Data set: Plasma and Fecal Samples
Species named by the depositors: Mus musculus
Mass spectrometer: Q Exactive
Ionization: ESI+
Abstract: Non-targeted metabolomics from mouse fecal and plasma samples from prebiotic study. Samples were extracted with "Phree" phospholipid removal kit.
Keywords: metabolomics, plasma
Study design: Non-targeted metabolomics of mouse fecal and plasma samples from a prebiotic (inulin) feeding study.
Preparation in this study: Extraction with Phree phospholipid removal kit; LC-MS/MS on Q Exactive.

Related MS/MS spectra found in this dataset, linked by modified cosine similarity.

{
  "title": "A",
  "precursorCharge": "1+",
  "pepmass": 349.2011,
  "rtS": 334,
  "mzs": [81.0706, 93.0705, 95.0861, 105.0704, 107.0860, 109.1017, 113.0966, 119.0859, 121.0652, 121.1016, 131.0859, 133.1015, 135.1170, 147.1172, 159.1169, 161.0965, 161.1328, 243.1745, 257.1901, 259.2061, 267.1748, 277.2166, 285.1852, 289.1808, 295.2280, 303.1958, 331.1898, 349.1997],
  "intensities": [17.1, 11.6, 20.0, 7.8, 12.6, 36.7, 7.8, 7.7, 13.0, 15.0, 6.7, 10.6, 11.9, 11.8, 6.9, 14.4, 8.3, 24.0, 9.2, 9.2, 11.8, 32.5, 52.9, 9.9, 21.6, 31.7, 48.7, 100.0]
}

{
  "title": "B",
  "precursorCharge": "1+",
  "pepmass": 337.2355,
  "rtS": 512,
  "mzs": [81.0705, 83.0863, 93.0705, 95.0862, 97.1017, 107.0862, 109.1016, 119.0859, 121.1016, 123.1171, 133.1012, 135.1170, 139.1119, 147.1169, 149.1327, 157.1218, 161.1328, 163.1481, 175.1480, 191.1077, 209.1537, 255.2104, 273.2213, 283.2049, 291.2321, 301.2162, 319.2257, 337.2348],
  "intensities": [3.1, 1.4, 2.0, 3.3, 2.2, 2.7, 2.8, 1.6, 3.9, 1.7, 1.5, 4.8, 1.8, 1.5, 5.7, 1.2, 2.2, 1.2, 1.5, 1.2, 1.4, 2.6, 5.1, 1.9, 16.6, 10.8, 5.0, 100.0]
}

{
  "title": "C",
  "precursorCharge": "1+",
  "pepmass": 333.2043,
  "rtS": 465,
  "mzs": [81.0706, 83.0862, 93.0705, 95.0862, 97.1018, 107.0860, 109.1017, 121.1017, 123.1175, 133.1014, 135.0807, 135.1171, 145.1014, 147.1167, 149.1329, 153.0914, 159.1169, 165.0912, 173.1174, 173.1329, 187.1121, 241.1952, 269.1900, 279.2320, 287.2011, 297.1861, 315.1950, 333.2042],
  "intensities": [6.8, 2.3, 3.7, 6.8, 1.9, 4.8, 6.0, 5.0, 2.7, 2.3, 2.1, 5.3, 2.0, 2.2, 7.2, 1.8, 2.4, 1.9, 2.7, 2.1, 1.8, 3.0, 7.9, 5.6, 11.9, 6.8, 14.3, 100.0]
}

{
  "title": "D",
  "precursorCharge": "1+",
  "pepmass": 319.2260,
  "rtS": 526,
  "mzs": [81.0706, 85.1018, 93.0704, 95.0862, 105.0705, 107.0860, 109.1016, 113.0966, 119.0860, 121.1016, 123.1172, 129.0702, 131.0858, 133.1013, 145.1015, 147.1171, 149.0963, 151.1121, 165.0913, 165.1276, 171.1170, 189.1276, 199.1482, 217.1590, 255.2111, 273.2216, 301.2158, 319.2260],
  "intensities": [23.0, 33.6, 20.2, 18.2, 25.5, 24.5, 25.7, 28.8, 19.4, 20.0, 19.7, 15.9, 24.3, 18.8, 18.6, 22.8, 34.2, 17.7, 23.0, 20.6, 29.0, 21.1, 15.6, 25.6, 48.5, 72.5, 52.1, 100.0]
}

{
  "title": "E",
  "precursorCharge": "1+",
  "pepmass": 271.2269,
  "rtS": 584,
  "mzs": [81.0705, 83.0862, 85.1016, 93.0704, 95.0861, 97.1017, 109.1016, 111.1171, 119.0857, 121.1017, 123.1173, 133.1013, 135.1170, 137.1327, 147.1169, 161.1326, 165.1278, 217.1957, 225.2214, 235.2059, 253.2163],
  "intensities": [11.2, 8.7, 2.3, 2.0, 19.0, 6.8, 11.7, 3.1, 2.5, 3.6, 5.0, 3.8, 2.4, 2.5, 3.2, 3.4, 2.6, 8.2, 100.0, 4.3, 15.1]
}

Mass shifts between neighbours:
C to B: +4.0312, +H4
C to A: +15.9968, +O
D to C: +13.9783, +O -H2
E to B: +66.0086, +C4H2O

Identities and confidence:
C: Level 3: C20H28O4 | [M+H]+ | pinusolidic acid or isomer | C=C1CCC2C(C)(C(=O)O)CCCC2(C)C1CCC1=CCOC1=O. (Lipids and lipid-like molecules > Prenol lipids)
B: C +H4, so C20H32O4 as [M+H]+; structure inferred from the neighbour only. Probably four more hydrogens; the site is not known.
A: The ion is C20H29O5+.
D: The ion is C20H31O3+. Likely class: Prenol lipids.
E: Fragments: 225.2214 C15H29O+, 95.0861 C7H11+. The ion is C16H31O3+. Likely class: Fatty Acyls.
